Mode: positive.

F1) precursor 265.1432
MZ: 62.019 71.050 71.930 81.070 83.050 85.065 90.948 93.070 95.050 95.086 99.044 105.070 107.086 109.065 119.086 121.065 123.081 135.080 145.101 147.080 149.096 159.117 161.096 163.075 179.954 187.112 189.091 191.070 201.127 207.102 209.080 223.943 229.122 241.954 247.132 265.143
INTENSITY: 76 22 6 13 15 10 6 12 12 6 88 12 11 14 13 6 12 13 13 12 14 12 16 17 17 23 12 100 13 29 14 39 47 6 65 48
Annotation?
C15H21O4+; most likely C15H20O4 as [M+H]+. No structure assigned. tR 148 s.
Assigned peaks: 71.050 = C4H7O+ (loss of C11H14O3); 81.070 = C6H9+ (loss of C9H12O4); 83.050 = C5H7O+ (loss of C10H14O3); 85.065 = C5H9O+ (loss of C10H12O3); 93.070 = C7H9+ (loss of C8H12O4); 95.050 = C6H7O+ (loss of C9H14O3); 95.086 = C7H11+ (loss of C8H10O4); 99.044 = C5H7O2+ (loss of C10H14O2); 105.070 = C8H9+ (loss of C7H12O4); 107.086 = C8H11+ (loss of C7H10O4); 109.065 = C7H9O+ (loss of C8H12O3); 119.086 = C9H11+ (loss of C6H10O4); 121.065 = C8H9O+ (loss of C7H12O3); 123.081 = C8H11O+ (loss of C7H10O3); 135.080 = C9H11O+ (loss of C6H10O3); 145.101 = C11H13+ (loss of C4H8O4); 147.080 = C10H11O+ (loss of C5H10O3); 149.096 = C10H13O+ (loss of C5H8O3); 159.117 = C12H15+ (loss of C3H6O4); 161.096 = C11H13O+ (loss of C4H8O3); 163.075 = C10H11O2+ (loss of C5H10O2); 187.112 = C13H15O+ (loss of C2H6O3); 189.091 = C12H13O2+ (loss of C3H8O2); 191.070 = C11H11O3+ (loss of C4H10O); 201.127 = C14H17O+ (loss of CH2O2 + H2O); 207.102 = C12H15O3+ (loss of C3H6O); 209.080 = C11H13O4+ (loss of C4H8); 229.122 = C15H17O2+ (loss of 2 H2O); 247.132 = C15H19O3+ (loss of H2O); 265.143 = precursor

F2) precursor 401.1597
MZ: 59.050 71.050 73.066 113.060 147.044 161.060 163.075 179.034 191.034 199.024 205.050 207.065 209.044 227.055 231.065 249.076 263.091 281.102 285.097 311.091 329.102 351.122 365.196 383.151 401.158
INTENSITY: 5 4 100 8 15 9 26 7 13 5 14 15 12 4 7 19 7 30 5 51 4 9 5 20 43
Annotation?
Tentative composition C22H25O7+. tR 152 s.
Assigned peaks: 59.050 = C3H7O+; 71.050 = C4H7O+; 73.066 = C4H9O+; 113.060 = C6H9O2+; 147.044 = C9H7O2+; 161.060 = C10H9O2+; 163.075 = C10H11O2+; 179.034 = C9H7O4+; 191.034 = C10H7O4+; 199.024 = C8H7O6+; 205.050 = C11H9O4+ (loss of C11H16O3); 207.065 = C11H11O4+ (loss of C11H14O3); 209.044 = C10H9O5+ (loss of C12H16O2); 227.055 = C10H11O6+ (loss of C12H14O); 231.065 = C13H11O4+ (loss of C9H14O3); 249.076 = C13H13O5+ (loss of C9H12O2); 263.091 = C14H15O5+ (loss of C8H10O2); 281.102 = C14H17O6+ (loss of C8H8O); 285.097 = C13H17O7+ (loss of C9H8); 311.091 = C18H15O5+ (loss of C4H10O2); 329.102 = C18H17O6+ (loss of C4H8O); 351.122 = C21H19O5+ (loss of CH6O2); 383.151 = C22H23O6+ (loss of H2O); 401.158 = precursor

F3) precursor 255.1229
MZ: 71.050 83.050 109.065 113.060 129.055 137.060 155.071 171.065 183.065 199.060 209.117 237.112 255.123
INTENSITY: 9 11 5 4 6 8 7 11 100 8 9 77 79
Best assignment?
The ion is C13H19O5+. tR 150 s.
Assigned peaks: 71.050 = C4H7O+ (loss of C9H12O4); 83.050 = C5H7O+ (loss of C8H12O4); 109.065 = C7H9O+ (loss of C6H10O4); 113.060 = C6H9O2+ (loss of C7H10O3); 129.055 = C6H9O3+ (loss of C7H10O2); 137.060 = C8H9O2+ (loss of C5H10O3); 155.071 = C8H11O3+ (loss of C5H8O2); 171.065 = C8H11O4+ (loss of C5H8O); 183.065 = C9H11O4+ (loss of C4H8O); 199.060 = C9H11O5+ (loss of C4H8); 209.117 = C12H17O3+ (loss of CH2O2); 237.112 = C13H17O4+ (loss of H2O); 255.123 = precursor

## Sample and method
Sample origin: Mallotus paniculatus
Mass spectrometer: Q Exactive
Preparation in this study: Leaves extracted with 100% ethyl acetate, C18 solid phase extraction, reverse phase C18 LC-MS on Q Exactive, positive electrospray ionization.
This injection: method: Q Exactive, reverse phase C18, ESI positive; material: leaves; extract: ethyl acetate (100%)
Dataset: sdiv ecometabolomics toydataset
